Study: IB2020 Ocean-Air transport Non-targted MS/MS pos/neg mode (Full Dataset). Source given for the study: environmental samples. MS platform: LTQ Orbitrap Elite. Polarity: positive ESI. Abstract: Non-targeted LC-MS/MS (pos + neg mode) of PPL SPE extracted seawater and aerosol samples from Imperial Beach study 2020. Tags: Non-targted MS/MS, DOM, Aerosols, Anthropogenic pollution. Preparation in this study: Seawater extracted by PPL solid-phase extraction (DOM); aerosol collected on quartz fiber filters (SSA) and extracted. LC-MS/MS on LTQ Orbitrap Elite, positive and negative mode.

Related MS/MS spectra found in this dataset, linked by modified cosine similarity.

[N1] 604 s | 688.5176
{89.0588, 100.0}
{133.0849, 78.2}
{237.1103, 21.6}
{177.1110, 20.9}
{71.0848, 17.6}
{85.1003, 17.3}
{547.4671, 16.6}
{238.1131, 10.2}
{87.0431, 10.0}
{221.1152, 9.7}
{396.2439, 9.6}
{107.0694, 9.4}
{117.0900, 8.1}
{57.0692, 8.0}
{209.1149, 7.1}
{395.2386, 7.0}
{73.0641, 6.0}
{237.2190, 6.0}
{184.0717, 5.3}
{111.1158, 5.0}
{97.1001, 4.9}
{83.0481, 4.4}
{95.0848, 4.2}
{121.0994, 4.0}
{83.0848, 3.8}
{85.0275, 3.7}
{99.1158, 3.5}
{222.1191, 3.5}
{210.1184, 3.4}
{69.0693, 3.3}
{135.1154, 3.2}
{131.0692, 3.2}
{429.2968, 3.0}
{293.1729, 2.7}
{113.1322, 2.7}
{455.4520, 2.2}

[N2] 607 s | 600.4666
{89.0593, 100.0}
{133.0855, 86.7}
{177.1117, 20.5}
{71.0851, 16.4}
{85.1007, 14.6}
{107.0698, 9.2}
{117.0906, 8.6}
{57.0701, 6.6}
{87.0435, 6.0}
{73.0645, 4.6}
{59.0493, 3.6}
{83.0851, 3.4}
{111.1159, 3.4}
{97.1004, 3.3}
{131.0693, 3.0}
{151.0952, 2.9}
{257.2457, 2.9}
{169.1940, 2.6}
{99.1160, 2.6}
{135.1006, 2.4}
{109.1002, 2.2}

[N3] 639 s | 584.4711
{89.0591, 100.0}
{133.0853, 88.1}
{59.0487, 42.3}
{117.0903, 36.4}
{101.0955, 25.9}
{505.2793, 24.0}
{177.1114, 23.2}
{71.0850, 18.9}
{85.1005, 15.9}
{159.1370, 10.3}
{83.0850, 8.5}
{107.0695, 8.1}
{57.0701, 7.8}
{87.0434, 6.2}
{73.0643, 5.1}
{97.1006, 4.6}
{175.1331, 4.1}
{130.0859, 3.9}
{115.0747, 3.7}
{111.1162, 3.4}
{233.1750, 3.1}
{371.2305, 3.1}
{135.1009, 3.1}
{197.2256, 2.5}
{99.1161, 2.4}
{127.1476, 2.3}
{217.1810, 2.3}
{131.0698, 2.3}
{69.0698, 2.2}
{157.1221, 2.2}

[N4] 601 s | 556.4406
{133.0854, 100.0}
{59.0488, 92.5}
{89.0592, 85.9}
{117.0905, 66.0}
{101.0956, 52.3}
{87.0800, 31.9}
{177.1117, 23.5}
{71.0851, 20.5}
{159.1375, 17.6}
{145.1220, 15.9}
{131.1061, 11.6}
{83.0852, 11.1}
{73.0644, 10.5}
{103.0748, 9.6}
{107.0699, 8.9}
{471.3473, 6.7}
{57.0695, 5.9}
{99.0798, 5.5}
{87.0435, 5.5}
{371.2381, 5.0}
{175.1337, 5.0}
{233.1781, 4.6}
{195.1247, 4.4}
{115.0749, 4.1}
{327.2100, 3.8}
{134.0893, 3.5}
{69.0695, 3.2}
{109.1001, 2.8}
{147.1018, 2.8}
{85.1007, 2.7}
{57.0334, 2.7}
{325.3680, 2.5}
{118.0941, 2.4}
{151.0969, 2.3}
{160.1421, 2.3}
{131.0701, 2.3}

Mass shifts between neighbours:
N2 = N3 +O (15.9954)
N1 = N2 +C4H8O2 (88.0510)
N3 = N4 +C2H4 (28.0306)

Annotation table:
N2: Assigned ions: 177.1117 C8H17O4+, 133.0855 C6H13O3+, 89.0593 C4H9O2+. Polidocanol, C30H62O10, [M+NH4]+, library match (level 2). SMILES CCCCCCCCCCCCOCCOCCOCCOCCOCCOCCOCCOCCOCCO Chain isomers are possible.
N3: Ion C30H66NO9+, likely [M+NH4]+ of C30H62O9; structure open.
N1: Ion C34H74NO12+, likely [M+NH4]+ of C34H70O12; structure open.
N4: Ion C28H62NO9+, likely [M+NH4]+ of C28H58O9; structure open.
